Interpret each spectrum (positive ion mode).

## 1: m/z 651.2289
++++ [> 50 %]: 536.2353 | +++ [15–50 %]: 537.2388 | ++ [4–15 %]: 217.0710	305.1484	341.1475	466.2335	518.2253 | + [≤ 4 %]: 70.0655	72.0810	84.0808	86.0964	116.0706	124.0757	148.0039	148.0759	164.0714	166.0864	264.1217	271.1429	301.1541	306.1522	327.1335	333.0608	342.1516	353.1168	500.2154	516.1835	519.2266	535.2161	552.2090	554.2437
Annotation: Not annotated. Eluted at 3.0 min.

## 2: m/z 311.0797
++++ [> 50 %]: 156.0113 [C6H6NO2S+]	156.0768 [C6H10N3O2+]	311.0799 [precursor] | +++ [15–50 %]: 92.0494 [C6H6N+]	108.0443 [C6H6NO+]	245.1030 [C12H13N4O2+ (H2O2S lost)] | ++ [4–15 %]: 155.0688	157.0148	157.0806	218.0230 [C6H8N3O4S+ (C6H7N lost)] | + [≤ 4 %]: 65.0389 [C5H5+]	68.0498	93.0521	93.0579	109.0477	110.0599 [C6H8NO+]	127.0501 [C5H7N2O2+]	154.0610 [C6H8N3O2+]	173.0583	219.0249	230.0794	236.0333	246.1061
Annotation: Neutral formula C12H14N4O4S ([M+H]+); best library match Sulfadimethoxine, SMILES COc1cc(NS(=O)(=O)c2ccc(N)cc2)nc(OC)n1. The isomer Sulfadoxine (COc1ncnc(NS(=O)(=O)c2ccc(N)cc2)c1OC) fits about as well. Eluted at 3.0 min.

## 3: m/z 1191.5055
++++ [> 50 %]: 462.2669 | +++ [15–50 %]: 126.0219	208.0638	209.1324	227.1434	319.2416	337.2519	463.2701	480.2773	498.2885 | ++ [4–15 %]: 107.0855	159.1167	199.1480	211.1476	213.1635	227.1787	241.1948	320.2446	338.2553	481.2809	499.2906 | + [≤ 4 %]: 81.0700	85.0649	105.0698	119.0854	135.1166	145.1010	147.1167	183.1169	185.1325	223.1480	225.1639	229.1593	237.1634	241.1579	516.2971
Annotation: Unassigned. Eluted at 3.0 min.

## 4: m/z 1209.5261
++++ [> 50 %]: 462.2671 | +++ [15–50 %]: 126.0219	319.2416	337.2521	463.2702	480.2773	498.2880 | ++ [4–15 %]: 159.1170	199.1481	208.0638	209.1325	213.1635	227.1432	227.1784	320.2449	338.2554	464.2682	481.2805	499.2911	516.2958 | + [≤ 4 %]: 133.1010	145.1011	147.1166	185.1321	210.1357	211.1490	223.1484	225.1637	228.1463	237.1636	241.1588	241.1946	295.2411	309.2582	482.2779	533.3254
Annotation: Unassigned. Eluted at 3.1 min.

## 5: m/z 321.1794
++++ [> 50 %]: 108.0807 [C7H10N+]	150.0914 [C9H12NO+]	168.1019 [C9H14NO2+]	178.0862 [C10H12NO2+] | +++ [15–50 %]: 83.0856 [C6H11+]	126.0913 [C7H12NO+]	136.0757 [C8H10NO+]	196.0968 [C10H14NO3+]	275.1750 [C16H23N2O2+ (CH2O2 lost)]	303.1694 [C17H23N2O3+ (H2O lost)] | ++ [4–15 %]: 55.0547 [C4H7+]	81.0701 [C6H9+]	95.0856 [C7H11+]	134.0960 [C9H12N+]	151.0948	169.1054	179.0897	233.1651 [C14H21N2O+ (C3H4O3 lost)]	261.1599 [C15H21N2O2+ (C2H4O2 lost)]	276.1785	293.1854 [C16H25N2O3+ (CO lost)]	304.1724	321.1803 [precursor] | + [≤ 4 %]: 95.0493	105.0700	107.0856	109.0840	109.1011	121.1013	123.1170	127.0947	135.1170	147.1167	166.0865	197.0997	285.1594
Annotation: Likely formula C17H24N2O4 ([M+H]+, ion C17H25N2O4+). Estimated probability 0.92. Eluted at 3.1 min.

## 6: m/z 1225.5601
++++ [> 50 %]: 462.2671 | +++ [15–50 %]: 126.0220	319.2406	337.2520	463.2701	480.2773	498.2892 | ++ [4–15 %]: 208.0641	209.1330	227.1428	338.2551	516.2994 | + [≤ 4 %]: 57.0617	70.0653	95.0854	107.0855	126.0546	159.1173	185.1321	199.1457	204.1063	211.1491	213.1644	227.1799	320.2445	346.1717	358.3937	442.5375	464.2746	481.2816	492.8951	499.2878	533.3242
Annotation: Unassigned. Eluted at 3.1 min.

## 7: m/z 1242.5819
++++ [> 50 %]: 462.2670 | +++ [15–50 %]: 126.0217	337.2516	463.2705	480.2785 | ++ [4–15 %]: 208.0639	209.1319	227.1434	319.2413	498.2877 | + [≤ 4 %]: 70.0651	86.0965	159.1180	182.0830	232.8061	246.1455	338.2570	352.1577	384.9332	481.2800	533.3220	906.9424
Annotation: Unknown. Eluted at 3.1 min.

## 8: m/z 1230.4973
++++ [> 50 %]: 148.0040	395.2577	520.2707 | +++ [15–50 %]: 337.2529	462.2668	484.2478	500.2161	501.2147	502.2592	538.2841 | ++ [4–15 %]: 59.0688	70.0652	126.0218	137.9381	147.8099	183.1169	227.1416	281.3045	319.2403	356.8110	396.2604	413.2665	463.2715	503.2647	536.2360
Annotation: No annotation. Eluted at 3.1 min.

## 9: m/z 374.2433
++++ [> 50 %]: 156.0768 [C6H10N3O2+]	219.1744 [C15H23O+] | +++ [15–50 %]: 110.0713 [C5H8N3+]	220.1777 | ++ [4–15 %]: 157.0807	374.2436 [precursor] | + [≤ 4 %]: 81.0700	121.1010	203.1431
Annotation: Likely formula C21H31N3O3 ([M+H]+, ion C21H32N3O3+). Estimated probability 0.98. Eluted at 3.1 min.
Possible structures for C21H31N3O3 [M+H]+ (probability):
  20% CC(C)(C)c1cc(CNC(Cc2cnc[nH]2)C(=O)O)cc(C(C)(C)C)c1O (in silico)
  80% something else

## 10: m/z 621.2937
++++ [> 50 %]: 140.0705 [C7H10NO2+]	148.0756 [C9H10NO+]	164.0706 [C9H10NO2+]	166.0863 [C9H12NO2+]	287.1384 [C16H19N2O3+]	311.1380 [C18H19N2O3+]	313.1531	452.2173 [C25H30N3O5+] | +++ [15–50 %]: 148.0038	297.1226 [C17H17N2O3+]	312.1438	314.1575	337.1179 [C19H17N2O4+]	338.1242 [C16H20NO7+]	339.1335 [C19H19N2O4+]	436.2227 [C25H30N3O4+]	453.2202	462.2031	478.1964 [C26H28N3O6+]	603.2806 [C33H39N4O7+ (H2O lost)] | ++ [4–15 %]: 122.0601 [C7H8NO+]	124.0757 [C7H10NO+]	146.0601 [C9H8NO+]	149.9995	174.0549 [C10H8NO2+]	190.0497 [C10H8NO3+]	271.1432 [C16H19N2O2+]	279.1108	288.1424	291.1699 [C16H23N2O3+]	298.1284	309.1227 [C18H17N2O3+]	340.1386	437.2263	463.2052	577.3027 [C32H41N4O6+ (CO2 lost)]
Annotation: Likely formula C33H40N4O8 ([M+H]+, ion C33H41N4O8+). Likely class: Tetrapyrroles and derivatives. Estimated probability 0.98. Eluted at 3.1 min.

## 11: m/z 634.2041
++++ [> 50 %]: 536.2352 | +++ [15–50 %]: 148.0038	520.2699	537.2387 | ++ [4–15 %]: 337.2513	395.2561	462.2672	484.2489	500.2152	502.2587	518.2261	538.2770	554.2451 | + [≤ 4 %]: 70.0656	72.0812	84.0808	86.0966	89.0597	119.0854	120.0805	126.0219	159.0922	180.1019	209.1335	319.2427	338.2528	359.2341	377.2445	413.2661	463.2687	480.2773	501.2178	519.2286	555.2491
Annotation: No confident match or formula. Eluted at 3.1 min.

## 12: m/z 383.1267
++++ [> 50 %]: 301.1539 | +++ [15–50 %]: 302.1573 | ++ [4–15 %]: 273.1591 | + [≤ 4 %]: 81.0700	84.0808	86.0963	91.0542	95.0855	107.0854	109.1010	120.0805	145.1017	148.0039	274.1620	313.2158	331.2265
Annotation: Not annotated. Eluted at 3.2 min.

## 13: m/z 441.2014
++++ [> 50 %]: 177.0546 [C10H9O3+ feruloyl acylium] | +++ [15–50 %]: 145.0284 [C9H5O2+]	265.1543 [C14H21N2O3+] | ++ [4–15 %]: 178.0579	266.1576 | + [≤ 4 %]: 72.0811	89.1074	117.0334 [C8H5O+]	146.0317	248.1279 [C14H18NO3+]	291.1334 [C15H19N2O4+]	441.2017 [precursor]
Annotation: C24H28N2O6, seen as [M+H]+. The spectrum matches Diferuloyl putrescine, COc1cc(C=CC(=O)NCCCCNC(=O)C=Cc2ccc(O)c(OC)c2)ccc1O (MSI level 2). Eluted at 3.2 min.

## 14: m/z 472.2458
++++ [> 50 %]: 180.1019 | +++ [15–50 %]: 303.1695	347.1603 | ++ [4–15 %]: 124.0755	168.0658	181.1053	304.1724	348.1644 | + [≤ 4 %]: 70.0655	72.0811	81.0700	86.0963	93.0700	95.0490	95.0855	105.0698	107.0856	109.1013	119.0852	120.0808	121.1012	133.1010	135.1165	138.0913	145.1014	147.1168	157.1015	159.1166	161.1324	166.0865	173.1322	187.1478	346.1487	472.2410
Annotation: Unknown. Eluted at 3.2 min.

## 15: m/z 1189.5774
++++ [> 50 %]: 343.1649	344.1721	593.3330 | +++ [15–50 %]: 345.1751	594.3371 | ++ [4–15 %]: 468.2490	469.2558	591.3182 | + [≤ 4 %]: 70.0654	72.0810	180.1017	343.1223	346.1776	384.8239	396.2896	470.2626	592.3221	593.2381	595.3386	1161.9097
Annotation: Unassigned. Eluted at 3.2 min.

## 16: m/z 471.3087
++++ [> 50 %]: 95.0855 [C7H11+]	107.0854 [C8H11+]	119.0856 [C9H11+]	121.1011	133.1011 [C10H13+]	145.1009 [C11H13+]	147.1167 [C11H15+]	159.1169 [C12H15+]	161.1323 [C12H17+]	163.1480 [C12H19+]	173.1326 [C13H17+]	175.1482 [C13H19+]	187.1481 [C14H19+]	407.2944 [C28H39O2+ (CH2O2 + H2O lost)]	425.3049 [C28H41O3+ (CH2O2 lost)] | +++ [15–50 %]: 81.0700 [C6H9+]	93.0699 [C7H9+]	103.0392 [C4H7O3+]	105.0698 [C8H9+]	109.1012 [C8H13+]	111.0806 [C7H11O+]	135.1167 [C10H15+]	149.1325 [C11H17+]	157.1016 [C12H13+]	171.1169 [C13H15+]	180.1020	185.1325 [C14H17+]	189.1638 [C14H21+]	191.1429 [C13H19O+]	199.1485 [C15H19+]	201.1640 [C15H21+]	219.1388 [C14H19O2+]	259.1687 [C17H23O2+]	408.2968	453.2965 [C29H41O4+ (H2O lost)]	471.3044
Annotation: Tentative composition C29H43O5+. This ion alone may not settle the call. Estimated probability 0.64. Eluted at 3.3 min.

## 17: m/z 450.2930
++++ [> 50 %]: 110.0713 [C5H8N3+]	450.2958 [precursor] | +++ [15–50 %]: 156.0767 [C6H10N3O2+]	404.2913 [C23H38N3O3+ (CH2O2 lost)] | ++ [4–15 %]: 81.0700 [C6H9+]	83.0605 [C4H7N2+]	87.0442	95.0604 [C5H7N2+]	95.0856 [C7H11+]	99.0805	112.0869 [C5H10N3+]	136.0616	405.2942 | + [≤ 4 %]: 67.0545	69.0702	84.0807	86.0963	93.0699 [C7H9+]	105.0700 [C8H9+]	107.0854 [C8H11+]	109.1011 [C8H13+]	111.0744	119.0856 [C9H11+]	121.1006	131.0855 [C10H11+]	133.1008 [C10H13+]	145.1011 [C11H13+]	147.1168 [C11H15+]	159.1170 [C12H15+]	161.1319 [C12H17+]	171.1164 [C13H15+]	253.1940 [C19H25+]	271.2058	379.3007	406.3053 [C23H40N3O3+ (CO2 lost)]	447.3457
Annotation: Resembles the [M+H]+ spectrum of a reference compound (CC12CCC(O)CC1CCC1C2C(O)CC2(C)C1CCC2(O)C(CO)NC(Cc1cnc[nH]1)C(=O)O, m/z 506.3225); the precursor differs by -C3H4O. (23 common, 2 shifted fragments) Ion C24H40N3O5+, neutral C24H39N3O5. The link is tentative. Eluted at 3.3 min.

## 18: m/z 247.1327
++++ [> 50 %]: 205.0859 [C12H13O3+ (C3H6 lost)] | +++ [15–50 %]: 124.0869	206.0893	247.1327 [precursor] | ++ [4–15 %]: 161.0962 [C11H13O+ (C4H6O2 lost)]	163.0390 [C9H7O3+ (C6H12 lost)]	181.0494	219.1012 [C13H15O3+ (C2H4 lost)]	228.0478 | + [≤ 4 %]: 55.0547	109.1014	127.0388	127.1118	145.0650	147.0804	148.0868	159.0808	162.0998	175.0753	177.0547	187.0751	194.0411	201.1276	203.1432	204.0474	212.0708	220.1050	229.0509	229.1215
Annotation: Ion formula C15H19O3+; adduct and structure open. Estimated probability 1.00. Eluted at 3.3 min.

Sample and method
Species: Mus musculus
Instrument: Q Exactive
Study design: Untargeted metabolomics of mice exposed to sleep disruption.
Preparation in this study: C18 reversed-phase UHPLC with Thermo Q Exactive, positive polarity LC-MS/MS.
Treatment: sleep disruption (group not specified)
Strain: C57BL/6N
Method: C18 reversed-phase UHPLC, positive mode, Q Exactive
Dataset: ONR MouseStudy
Accession: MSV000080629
